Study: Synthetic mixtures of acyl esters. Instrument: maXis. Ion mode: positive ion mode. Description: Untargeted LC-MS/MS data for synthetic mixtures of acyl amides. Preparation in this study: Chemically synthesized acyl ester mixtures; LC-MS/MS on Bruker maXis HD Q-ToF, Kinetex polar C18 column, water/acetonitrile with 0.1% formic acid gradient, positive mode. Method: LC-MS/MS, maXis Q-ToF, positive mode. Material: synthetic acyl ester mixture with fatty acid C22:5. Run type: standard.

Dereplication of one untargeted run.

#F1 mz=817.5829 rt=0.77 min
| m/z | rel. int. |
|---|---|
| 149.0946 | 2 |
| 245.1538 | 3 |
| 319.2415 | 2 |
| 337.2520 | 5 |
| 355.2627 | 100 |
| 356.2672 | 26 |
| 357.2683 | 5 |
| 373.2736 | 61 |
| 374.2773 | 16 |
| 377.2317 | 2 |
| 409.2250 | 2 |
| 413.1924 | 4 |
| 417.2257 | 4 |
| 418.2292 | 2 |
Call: The ion is C48H81O10+. Likely class: Steroids and steroid derivatives. Confidence 1.00.
Peak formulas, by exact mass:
  417.2257 C24H33O6+
  373.2736 C24H37O3+
  355.2627 C24H35O2+
  337.2520 C24H33O+
Candidates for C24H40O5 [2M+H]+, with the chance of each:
  0.30 cholic acid, CC(CCC(=O)O)C1CCC2C3C(O)CC4CC(O)CCC4(C)C3CC(O)C12C
  0.70 something else

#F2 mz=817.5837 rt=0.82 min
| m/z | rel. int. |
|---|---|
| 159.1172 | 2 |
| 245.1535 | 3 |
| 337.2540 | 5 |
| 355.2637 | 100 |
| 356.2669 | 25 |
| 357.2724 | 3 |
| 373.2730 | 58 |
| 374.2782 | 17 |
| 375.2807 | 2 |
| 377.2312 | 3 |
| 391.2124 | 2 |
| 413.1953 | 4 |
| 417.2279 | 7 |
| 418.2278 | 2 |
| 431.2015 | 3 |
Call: Putatively cholic acid (C24H40O5, [2M+H]+): CC(CCC(=O)O)C1CCC2C3C(O)CC4CC(O)CCC4(C)C3CC(O)C12C Could also be Muricholic acid (CC(CCC(=O)O)C1CCC2C3C(O)C(O)C4CC(O)CCC4(C)C3CCC12C). Class: Lipids and lipid-like molecules / Steroids and steroid derivatives.
Peak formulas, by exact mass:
  373.2730 C24H37O3+
  245.1535 C16H21O2+

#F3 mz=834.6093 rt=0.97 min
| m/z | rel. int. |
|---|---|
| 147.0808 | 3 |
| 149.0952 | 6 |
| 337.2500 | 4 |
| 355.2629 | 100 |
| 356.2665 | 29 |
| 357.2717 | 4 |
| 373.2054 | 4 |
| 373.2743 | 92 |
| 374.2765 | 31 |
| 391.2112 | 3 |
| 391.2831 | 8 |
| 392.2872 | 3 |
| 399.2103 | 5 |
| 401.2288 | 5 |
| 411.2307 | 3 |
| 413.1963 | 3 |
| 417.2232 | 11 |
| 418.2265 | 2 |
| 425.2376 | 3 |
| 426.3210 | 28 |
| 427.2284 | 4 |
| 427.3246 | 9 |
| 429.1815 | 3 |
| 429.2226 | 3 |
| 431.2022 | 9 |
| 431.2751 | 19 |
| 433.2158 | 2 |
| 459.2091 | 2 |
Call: The ion is C48H84NO10+. Likely class: Steroids and steroid derivatives. Confidence 0.97.
Peak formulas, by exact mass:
  426.3210 C24H44NO5+
  401.2288 C24H33O5+
  399.2103 C31H27+
  391.2831 C24H39O4+
  373.2743 C27H35N+•
  373.2054 C15H33O10+
  355.2629 C24H35O2+
  149.0952 C10H13O+

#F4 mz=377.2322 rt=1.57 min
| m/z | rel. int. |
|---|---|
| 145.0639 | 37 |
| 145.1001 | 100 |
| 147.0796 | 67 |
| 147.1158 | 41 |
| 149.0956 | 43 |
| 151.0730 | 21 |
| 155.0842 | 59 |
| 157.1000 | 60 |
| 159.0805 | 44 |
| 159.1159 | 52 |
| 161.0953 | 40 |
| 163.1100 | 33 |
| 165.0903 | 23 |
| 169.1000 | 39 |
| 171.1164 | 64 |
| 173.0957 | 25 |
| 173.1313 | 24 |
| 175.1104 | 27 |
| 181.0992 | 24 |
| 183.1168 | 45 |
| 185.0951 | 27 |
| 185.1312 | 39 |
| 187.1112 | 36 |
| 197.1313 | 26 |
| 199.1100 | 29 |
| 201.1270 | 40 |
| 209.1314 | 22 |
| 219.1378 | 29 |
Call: Ion C22H33O5+, likely [M+H]+ of C22H32O5; structure open. Confidence 0.84.
Peak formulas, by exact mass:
  219.1378 C14H19O2+
  201.1270 C14H17O+
  199.1100 C14H15O+
  197.1313 C15H17+
  187.1112 C13H15O+
  185.0951 C13H13O+
  183.1168 C14H15+
  175.1104 C12H15O+
  173.0957 C12H13O+
  165.0903 C10H13O2+
  161.0953 C11H13O+
  159.0805 C11H11O+
  155.0842 C12H11+
  149.0956 C10H13O+
  147.0796 C10H11O+
  145.0639 C10H9O+

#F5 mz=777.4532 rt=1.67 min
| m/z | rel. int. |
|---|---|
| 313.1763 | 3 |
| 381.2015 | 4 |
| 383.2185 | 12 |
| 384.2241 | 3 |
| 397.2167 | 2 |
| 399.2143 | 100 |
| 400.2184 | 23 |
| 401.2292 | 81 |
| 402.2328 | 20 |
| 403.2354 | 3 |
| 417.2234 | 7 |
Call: No annotation.

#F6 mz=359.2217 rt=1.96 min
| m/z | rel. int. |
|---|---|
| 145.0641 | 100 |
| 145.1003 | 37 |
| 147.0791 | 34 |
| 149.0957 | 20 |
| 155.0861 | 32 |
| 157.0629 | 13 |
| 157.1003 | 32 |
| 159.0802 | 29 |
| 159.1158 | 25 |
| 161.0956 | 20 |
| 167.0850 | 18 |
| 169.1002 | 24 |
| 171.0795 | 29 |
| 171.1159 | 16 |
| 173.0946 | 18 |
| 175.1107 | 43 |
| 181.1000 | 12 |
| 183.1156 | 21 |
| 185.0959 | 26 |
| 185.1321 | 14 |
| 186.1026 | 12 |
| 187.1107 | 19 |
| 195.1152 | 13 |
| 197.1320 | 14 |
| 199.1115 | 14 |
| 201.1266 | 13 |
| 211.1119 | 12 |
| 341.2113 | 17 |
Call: The ion is C22H31O4+. Confidence 1.00.
Peak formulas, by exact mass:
  341.2113 C22H29O3+ loss of H2O
  211.1119 C15H15O+
  201.1266 C14H17O+
  199.1115 C14H15O+
  197.1320 C15H17+
  195.1152 C15H15+
  187.1107 C13H15O+
  186.1026 C13H14O+•
  185.0959 C13H13O+
  183.1156 C14H15+
  181.1000 C14H13+
  175.1107 C12H15O+
  173.0946 C12H13O+
  171.0795 C12H11O+
  167.0850 C13H11+
  161.0956 C11H13O+
  159.0802 C11H11O+
  149.0957 C10H13O+
  147.0791 C10H11O+
  145.0641 C10H9O+

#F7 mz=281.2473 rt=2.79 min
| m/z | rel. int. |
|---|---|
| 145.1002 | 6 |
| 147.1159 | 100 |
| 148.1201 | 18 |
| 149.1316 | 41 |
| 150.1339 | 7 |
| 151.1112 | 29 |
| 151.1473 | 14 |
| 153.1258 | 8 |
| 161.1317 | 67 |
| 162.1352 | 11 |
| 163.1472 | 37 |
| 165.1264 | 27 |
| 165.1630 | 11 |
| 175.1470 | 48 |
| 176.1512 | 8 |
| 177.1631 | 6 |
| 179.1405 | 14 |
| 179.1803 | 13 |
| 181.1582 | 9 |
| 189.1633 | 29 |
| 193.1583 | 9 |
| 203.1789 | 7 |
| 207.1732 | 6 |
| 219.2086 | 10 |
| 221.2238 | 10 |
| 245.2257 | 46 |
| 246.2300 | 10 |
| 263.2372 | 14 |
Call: Ion C18H33O2+, likely [M+H]+ of C18H32O2; structure open. Confidence 0.91.
Peak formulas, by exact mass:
  263.2372 C18H31O+ loss of H2O
  245.2257 C18H29+ loss of 2 H2O
  207.1732 C14H23O+ loss of C4H10O
  203.1789 C15H23+ loss of C3H10O2
  193.1583 C13H21O+ loss of C5H12O
  181.1582 C12H21O+
  177.1631 C13H21+
  165.1630 C12H21+
  165.1264 C11H17O+
  163.1472 C12H19+
  151.1473 C11H19+
  151.1112 C10H15O+
  149.1316 C11H17+

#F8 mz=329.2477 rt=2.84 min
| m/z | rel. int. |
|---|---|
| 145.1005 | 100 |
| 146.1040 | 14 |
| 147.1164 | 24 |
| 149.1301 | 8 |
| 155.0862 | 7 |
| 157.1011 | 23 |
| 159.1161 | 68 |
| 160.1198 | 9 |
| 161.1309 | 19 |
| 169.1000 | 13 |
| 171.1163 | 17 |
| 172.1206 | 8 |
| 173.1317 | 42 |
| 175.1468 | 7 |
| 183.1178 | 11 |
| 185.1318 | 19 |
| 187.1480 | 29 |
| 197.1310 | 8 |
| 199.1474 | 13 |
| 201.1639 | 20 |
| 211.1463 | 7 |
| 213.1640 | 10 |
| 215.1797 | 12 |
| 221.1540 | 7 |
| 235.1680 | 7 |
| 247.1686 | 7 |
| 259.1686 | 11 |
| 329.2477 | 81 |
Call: The ion is C22H33O2+. Confidence 1.00.
Peak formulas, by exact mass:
  329.2477 C22H33O2+ precursor
  259.1686 C17H23O2+ loss of C5H10
  247.1686 C16H23O2+ loss of C6H10
  235.1680 C15H23O2+ loss of C7H10
  211.1463 C16H19+
  201.1639 C15H21+
  199.1474 C15H19+
  197.1310 C15H17+
  187.1480 C14H19+
  175.1468 C13H19+

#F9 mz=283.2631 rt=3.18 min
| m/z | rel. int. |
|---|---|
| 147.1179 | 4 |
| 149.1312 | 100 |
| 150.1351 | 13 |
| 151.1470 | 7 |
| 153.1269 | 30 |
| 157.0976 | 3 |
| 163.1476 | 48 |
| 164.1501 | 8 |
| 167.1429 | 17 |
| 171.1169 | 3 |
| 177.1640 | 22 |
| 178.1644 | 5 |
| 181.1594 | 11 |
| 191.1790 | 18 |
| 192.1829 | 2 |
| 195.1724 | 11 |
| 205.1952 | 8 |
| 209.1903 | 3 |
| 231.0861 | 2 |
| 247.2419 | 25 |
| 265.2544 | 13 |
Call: Ion C18H35O2+, likely [M+H]+ of C18H34O2; structure open. Likely class: Fatty Acyls. Confidence 0.99.
Peak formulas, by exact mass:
  247.2419 C18H31+ loss of 2 H2O
  205.1952 C15H25+ loss of C3H10O2
  167.1429 C11H19O+
  153.1269 C10H17O+
  151.1470 C11H19+
  149.1312 C11H17+

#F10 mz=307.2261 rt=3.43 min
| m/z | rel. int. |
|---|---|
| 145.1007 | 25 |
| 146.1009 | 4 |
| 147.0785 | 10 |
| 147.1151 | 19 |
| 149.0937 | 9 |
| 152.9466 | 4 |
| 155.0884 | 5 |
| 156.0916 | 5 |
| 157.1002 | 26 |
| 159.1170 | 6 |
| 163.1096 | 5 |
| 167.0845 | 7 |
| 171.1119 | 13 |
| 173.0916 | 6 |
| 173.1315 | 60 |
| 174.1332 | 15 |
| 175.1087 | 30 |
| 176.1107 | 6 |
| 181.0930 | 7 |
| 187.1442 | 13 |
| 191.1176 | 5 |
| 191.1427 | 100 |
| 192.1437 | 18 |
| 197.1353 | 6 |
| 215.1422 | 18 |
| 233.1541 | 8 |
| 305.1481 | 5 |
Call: The ion is C19H31O3+. Confidence 0.95.
Peak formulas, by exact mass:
  191.1427 C13H19O+
  167.0845 C13H11+

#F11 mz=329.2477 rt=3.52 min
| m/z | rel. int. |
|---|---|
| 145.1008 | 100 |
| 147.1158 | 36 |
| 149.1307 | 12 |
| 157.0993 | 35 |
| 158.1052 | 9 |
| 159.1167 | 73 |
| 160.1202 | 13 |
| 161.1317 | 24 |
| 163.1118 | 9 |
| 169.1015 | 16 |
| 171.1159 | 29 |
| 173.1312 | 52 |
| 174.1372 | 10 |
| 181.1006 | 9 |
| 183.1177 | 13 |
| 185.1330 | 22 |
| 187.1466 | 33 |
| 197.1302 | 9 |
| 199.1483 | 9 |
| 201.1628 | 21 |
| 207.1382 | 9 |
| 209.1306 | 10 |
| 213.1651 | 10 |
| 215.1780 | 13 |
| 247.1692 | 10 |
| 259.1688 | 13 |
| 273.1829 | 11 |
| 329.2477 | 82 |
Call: The ion is C22H33O2+. Confidence 1.00.
Peak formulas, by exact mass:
  329.2477 C22H33O2+ precursor
  273.1829 C18H25O2+ loss of C4H8
  259.1688 C17H23O2+ loss of C5H10
  247.1692 C16H23O2+ loss of C6H10
  215.1780 C16H23+
  201.1628 C15H21+
  199.1483 C15H19+
  187.1466 C14H19+
  163.1118 C11H15O+

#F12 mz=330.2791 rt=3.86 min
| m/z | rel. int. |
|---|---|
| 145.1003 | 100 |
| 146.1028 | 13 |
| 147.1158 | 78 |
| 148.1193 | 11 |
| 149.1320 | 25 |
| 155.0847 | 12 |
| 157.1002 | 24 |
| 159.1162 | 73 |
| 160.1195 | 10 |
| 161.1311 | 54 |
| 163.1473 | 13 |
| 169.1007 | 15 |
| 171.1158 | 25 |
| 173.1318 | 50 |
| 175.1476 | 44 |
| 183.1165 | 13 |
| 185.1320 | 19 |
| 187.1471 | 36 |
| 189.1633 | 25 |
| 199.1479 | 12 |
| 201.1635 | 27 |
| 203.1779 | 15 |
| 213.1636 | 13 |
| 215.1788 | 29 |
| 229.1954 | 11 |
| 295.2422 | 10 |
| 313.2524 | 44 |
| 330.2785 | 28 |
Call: The ion is C22H36NO+. Confidence 0.99.
Peak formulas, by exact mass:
  330.2785 C22H36NO+ precursor
  313.2524 C22H33O+ loss of NH3
  295.2422 C22H31+ loss of H2O + NH3
  215.1788 C16H23+
  213.1636 C16H21+
  203.1779 C15H23+
  201.1635 C15H21+
  199.1479 C15H19+
  189.1633 C14H21+
  187.1471 C14H19+
  175.1476 C13H19+
  163.1473 C12H19+
  155.0847 C12H11+
  149.1320 C11H17+

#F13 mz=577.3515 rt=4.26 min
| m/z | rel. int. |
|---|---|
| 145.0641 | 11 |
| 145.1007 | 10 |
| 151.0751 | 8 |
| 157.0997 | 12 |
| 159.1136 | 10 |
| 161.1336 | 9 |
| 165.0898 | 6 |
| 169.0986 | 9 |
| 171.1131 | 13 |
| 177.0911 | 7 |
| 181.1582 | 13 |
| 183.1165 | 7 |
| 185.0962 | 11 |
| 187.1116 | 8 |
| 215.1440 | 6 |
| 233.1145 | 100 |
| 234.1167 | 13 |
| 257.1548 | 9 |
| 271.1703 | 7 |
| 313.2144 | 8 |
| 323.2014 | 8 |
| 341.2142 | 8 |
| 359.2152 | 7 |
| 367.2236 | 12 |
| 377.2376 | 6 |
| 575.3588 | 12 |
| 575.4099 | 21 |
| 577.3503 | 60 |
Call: No annotation.

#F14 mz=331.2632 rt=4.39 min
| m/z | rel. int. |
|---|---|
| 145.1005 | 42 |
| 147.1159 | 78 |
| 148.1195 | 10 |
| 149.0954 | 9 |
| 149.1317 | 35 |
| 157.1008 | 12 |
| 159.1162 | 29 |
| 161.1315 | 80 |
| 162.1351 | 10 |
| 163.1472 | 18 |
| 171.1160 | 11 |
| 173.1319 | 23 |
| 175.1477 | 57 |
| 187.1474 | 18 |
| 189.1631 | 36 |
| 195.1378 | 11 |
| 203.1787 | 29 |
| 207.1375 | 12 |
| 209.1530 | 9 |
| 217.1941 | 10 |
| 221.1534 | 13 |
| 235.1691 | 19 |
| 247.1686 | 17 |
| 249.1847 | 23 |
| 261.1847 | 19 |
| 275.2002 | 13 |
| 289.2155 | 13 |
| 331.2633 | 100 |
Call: The ion is C22H35O2+. Confidence 1.00.
Peak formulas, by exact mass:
  331.2633 C22H35O2+ precursor
  289.2155 C19H29O2+ loss of C3H6
  275.2002 C18H27O2+ loss of C4H8
  261.1847 C17H25O2+ loss of C5H10
  249.1847 C16H25O2+ loss of C6H10
  247.1686 C16H23O2+ loss of C6H12
  235.1691 C15H23O2+ loss of C7H12
  221.1534 C14H21O2+
  217.1941 C16H25+
  209.1530 C13H21O2+
  207.1375 C13H19O2+
  203.1787 C15H23+
  195.1378 C12H19O2+
  189.1631 C14H21+
  187.1474 C14H19+
  175.1477 C13H19+
  163.1472 C12H19+
  149.1317 C11H17+
  149.0954 C10H13O+

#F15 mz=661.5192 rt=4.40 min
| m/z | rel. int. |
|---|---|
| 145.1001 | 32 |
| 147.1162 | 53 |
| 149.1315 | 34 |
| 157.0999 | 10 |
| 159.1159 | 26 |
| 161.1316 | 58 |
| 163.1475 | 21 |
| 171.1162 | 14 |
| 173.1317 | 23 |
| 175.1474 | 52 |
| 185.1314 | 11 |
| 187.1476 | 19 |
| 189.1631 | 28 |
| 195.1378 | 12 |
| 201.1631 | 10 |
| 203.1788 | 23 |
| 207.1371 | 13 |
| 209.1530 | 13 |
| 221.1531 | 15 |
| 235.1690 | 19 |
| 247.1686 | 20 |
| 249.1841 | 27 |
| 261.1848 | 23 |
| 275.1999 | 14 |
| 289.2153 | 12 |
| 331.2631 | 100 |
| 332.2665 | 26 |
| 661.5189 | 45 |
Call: The ion is C44H69O4+. Likely class: Fatty Acyls. Confidence 0.91.
Peak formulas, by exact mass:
  661.5189 C44H69O4+ precursor
  331.2631 C22H35O2+
  289.2153 C19H29O2+
  275.1999 C18H27O2+
  261.1848 C17H25O2+
  249.1841 C16H25O2+
  247.1686 C16H23O2+
  235.1690 C15H23O2+
  221.1531 C14H21O2+
  209.1530 C13H21O2+
  207.1371 C13H19O2+
  203.1788 C15H23+
  201.1631 C15H21+
  195.1378 C12H19O2+
  189.1631 C14H21+
  187.1476 C14H19+
  175.1474 C13H19+
  163.1475 C12H19+
  149.1315 C11H17+

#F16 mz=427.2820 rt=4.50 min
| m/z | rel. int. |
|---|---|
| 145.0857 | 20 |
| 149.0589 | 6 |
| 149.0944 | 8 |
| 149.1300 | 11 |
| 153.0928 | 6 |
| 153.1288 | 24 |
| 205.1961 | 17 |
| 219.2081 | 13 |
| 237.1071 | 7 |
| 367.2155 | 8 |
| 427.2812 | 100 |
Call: Not annotated.

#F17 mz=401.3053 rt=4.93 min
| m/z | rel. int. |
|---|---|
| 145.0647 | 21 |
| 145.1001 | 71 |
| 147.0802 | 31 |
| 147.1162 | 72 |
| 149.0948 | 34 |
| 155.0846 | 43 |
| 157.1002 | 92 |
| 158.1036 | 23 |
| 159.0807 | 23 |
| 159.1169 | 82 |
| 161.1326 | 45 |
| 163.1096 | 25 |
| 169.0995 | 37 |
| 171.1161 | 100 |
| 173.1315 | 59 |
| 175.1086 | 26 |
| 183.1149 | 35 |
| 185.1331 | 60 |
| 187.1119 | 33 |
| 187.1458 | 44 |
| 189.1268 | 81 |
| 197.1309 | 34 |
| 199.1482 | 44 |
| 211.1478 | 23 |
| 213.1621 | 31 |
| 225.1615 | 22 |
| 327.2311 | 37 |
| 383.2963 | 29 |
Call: The ion is C26H41O3+. Confidence 1.00.
Peak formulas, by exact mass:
  327.2311 C22H31O2+ loss of C4H10O
  213.1621 C16H21+
  211.1478 C16H19+
  199.1482 C15H19+
  197.1309 C15H17+
  189.1268 C13H17O+
  187.1119 C13H15O+
  159.0807 C11H11O+
  155.0846 C12H11+
  149.0948 C10H13O+
  147.0802 C10H11O+
  145.0647 C10H9O+

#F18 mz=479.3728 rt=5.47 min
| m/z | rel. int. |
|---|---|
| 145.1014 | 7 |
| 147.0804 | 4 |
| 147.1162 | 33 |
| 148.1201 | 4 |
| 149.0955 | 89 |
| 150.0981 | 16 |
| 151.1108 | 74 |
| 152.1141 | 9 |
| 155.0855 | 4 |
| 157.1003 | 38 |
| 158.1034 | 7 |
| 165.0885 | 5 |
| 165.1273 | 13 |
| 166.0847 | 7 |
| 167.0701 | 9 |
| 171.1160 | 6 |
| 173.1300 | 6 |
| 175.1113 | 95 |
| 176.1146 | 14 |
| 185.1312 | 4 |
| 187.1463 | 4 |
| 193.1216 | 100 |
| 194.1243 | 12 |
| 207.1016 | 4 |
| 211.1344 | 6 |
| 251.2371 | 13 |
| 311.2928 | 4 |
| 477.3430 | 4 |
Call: Best ion formula, uncertain: C29H51O5+. Confidence 0.85.
Peak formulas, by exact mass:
  251.2371 C17H31O+
  207.1016 C12H15O3+
  193.1216 C12H17O2+
  175.1113 C12H15O+
  167.0701 C9H11O3+
  165.1273 C11H17O+
  151.1108 C10H15O+
  149.0955 C10H13O+
  147.0804 C10H11O+

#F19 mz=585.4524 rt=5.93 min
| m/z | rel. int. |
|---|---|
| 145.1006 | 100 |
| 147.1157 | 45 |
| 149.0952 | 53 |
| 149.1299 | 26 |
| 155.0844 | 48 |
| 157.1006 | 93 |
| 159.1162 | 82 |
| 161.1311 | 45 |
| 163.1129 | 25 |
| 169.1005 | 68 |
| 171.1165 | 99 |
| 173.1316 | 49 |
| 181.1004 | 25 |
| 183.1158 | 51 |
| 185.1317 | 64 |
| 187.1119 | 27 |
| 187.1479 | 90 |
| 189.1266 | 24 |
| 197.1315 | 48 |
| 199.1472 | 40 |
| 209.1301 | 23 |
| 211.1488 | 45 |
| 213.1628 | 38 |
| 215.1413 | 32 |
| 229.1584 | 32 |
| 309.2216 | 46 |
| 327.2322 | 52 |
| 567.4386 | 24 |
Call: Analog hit: *OCCCCCCCCCCCCCCC(=O)O with * = one 22:6 acyl chain | [M+H]+ | delta +15.9949 | +O. 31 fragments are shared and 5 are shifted. That gives C37H60O5 ([M+H]+). Likely change: an extra oxygen (hydroxylated or oxidized form). The formula is firmer than the structure.
Peak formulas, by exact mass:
  567.4386 C37H59O4+ loss of H2O
  327.2322 C22H31O2+
  309.2216 C22H29O+
  229.1584 C16H21O+
  215.1413 C15H19O+
  213.1628 C16H21+
  199.1472 C15H19+
  197.1315 C15H17+
  189.1266 C13H17O+
  187.1479 C14H19+
  187.1119 C13H15O+
  183.1158 C14H15+
  181.1004 C14H13+
  155.0844 C12H11+
  149.0952 C10H13O+

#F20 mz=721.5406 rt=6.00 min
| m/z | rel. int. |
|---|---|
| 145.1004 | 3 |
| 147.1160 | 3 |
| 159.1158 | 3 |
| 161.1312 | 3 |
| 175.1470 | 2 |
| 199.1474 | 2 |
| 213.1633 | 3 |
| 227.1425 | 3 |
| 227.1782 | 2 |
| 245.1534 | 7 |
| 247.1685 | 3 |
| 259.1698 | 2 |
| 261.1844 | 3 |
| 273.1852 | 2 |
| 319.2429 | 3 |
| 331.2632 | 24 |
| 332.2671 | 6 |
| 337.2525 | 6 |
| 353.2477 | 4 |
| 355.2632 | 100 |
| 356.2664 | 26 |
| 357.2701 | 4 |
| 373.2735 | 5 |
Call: The ion is C46H73O6+. Likely class: Steroids and steroid derivatives. Confidence 0.93.
Peak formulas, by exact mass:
  373.2735 C24H37O3+
  355.2632 C24H35O2+
  337.2525 C24H33O+
  331.2632 C22H35O2+
  245.1534 C16H21O2+

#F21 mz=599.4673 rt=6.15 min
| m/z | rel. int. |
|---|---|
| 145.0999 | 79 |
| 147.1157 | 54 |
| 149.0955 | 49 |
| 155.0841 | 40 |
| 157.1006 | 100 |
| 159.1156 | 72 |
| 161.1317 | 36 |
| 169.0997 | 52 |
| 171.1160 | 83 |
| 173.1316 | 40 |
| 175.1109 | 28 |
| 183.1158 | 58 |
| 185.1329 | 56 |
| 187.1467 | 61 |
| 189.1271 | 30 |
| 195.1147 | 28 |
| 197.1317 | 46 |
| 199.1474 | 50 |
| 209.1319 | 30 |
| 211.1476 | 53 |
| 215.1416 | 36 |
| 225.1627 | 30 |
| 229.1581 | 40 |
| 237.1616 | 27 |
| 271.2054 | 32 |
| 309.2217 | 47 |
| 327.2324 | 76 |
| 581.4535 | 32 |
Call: Ion C38H63O5+, likely [M+H]+ of C38H62O5; structure open. Confidence 0.85.
Peak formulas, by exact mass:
  581.4535 C38H61O4+ loss of H2O
  271.2054 C19H27O+
  229.1581 C16H21O+
  225.1627 C17H21+
  215.1416 C15H19O+
  211.1476 C16H19+
  209.1319 C16H17+
  199.1474 C15H19+
  197.1317 C15H17+
  189.1271 C13H17O+
  187.1467 C14H19+
  183.1158 C14H15+
  175.1109 C12H15O+
  155.0841 C12H11+
  149.0955 C10H13O+

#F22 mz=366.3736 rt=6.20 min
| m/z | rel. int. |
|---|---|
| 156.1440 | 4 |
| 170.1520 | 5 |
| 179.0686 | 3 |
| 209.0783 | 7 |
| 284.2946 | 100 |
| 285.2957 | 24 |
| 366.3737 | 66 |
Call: The ion is C24H48NO+. Confidence 0.96.
Peak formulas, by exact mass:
  366.3737 C24H48NO+ precursor
  284.2946 C18H38NO+ loss of C6H10
Candidates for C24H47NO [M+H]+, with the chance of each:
  0.20 N-cyclohexyloctadecanamide, CCCCCCCCCCCCCCCCCC(=O)NC1CCCCC1
  0.05 N-cyclohexyl-7-ethyl-2-pentylundecanamide, CCCCCC(CCCCC(CC)CCCC)C(=O)NC1CCCCC1
  0.75 something else

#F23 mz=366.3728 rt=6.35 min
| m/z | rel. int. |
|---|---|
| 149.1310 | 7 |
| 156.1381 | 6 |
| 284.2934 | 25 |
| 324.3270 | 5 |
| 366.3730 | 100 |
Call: The ion is C24H48NO+. Confidence 0.95.
Peak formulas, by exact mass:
  366.3730 C24H48NO+ precursor
  284.2934 C18H38NO+ loss of C6H10
  156.1381 C9H18NO+
  149.1310 C11H17+
Candidates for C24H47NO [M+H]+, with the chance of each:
  0.10 N-cyclohexyloctadecanamide, CCCCCCCCCCCCCCCCCC(=O)NC1CCCCC1
  0.90 something else
